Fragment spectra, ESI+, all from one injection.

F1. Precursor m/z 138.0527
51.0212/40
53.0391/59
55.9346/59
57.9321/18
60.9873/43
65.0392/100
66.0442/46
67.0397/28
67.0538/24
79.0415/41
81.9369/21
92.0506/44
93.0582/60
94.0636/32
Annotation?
Composition C7H8NO2+; not identified further. Class: Pyridines and derivatives. RT 0.2 min.
Annotated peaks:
- 53.0391 C4H5+ (loss of C3H3NO2)
- 65.0392 C5H5+ (loss of C2H3NO2)
- 67.0538 C5H7+ (loss of C2HNO2)
- 92.0506 C6H6N+ (loss of CH2O2)
- 94.0636 C6H8N+ (loss of CO2)

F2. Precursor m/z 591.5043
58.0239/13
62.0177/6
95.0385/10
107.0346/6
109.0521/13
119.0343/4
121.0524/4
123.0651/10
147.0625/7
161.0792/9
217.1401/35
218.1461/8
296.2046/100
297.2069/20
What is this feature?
Unassigned. RT 1.8 min.

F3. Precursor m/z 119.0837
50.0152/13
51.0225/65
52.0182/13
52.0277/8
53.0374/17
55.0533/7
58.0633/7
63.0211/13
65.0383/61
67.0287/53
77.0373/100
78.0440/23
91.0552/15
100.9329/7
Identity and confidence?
Composition C9H11+; not identified further. RT 2.9 min.
Annotated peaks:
- 51.0225 C4H3+ (loss of C5H8)
- 53.0374 C4H5+ (loss of C5H6)
- 55.0533 C4H7+ (loss of C5H4)
- 65.0383 C5H5+ (loss of C4H6)
- 77.0373 C6H5+ (loss of C3H6)
- 91.0552 C7H7+ (loss of C2H4)

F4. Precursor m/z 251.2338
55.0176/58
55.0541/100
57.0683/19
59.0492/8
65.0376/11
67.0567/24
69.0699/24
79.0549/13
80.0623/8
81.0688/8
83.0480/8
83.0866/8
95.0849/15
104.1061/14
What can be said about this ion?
Composition C17H31O+; not identified further. RT 3.5 min.
Possible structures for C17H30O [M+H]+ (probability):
- 35% heptadeca-1,16-dien-3-one, C=CCCCCCCCCCCCCC(=O)C=C
- 6% heptadeca-2,12-dienal, CCCCC=CCCCCCCCCC=CC=O
- 4% heptadeca-5,16-dien-7-one, C=CCCCCCCCCC(=O)C=CCCCC
- 3% heptadeca-12,14,16-trien-6-ol, C=CC=CC=CCCCCCC(O)CCCCC
- 52% not listed
Annotated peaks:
- 55.0176 C3H3O+ (loss of C14H28)
- 55.0541 C4H7+ (loss of C13H24O)
- 57.0683 C4H9+ (loss of C13H22O)
- 59.0492 C3H7O+ (loss of C14H24)
- 65.0376 C5H5+ (loss of C12H26O)
- 69.0699 C5H9+ (loss of C12H22O)
- 79.0549 C6H7+ (loss of C11H24O)
- 81.0688 C6H9+ (loss of C11H22O)
- 83.0480 C5H7O+ (loss of C12H24)
- 83.0866 C6H11+ (loss of C11H20O)
- 95.0849 C7H11+ (loss of C10H20O)

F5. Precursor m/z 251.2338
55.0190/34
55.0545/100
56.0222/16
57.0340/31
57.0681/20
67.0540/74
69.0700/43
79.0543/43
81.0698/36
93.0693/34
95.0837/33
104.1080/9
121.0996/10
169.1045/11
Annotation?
Composition C17H31O+; not identified further. RT 4.1 min.
Possible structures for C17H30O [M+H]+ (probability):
- 27% heptadeca-1,16-dien-3-one, C=CCCCCCCCCCCCCC(=O)C=C
- 6% heptadeca-2,12-dienal, CCCCC=CCCCCCCCCC=CC=O
- 4% heptadeca-5,16-dien-7-one, C=CCCCCCCCCC(=O)C=CCCCC
- 3% heptadeca-12,14,16-trien-6-ol, C=CC=CC=CCCCCCC(O)CCCCC
- 60% not listed
Annotated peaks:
- 55.0190 C3H3O+ (loss of C14H28)
- 55.0545 C4H7+ (loss of C13H24O)
- 57.0340 C3H5O+ (loss of C14H26)
- 67.0540 C5H7+ (loss of C12H24O)
- 69.0700 C5H9+ (loss of C12H22O)
- 79.0543 C6H7+ (loss of C11H24O)
- 81.0698 C6H9+ (loss of C11H22O)
- 93.0693 C7H9+ (loss of C10H22O)
- 121.0996 C9H13+ (loss of C8H18O)

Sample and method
Species named by the depositors: Marine sponges, algae and tunicates
Study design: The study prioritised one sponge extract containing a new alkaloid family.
Method: UPLC-QTOF MS/MS, Agilent 6545
Material: marine sponge n-BuOH extract
Extract: n-BuOH partition of EtOH extract
Dataset: Marine Specimens Lab
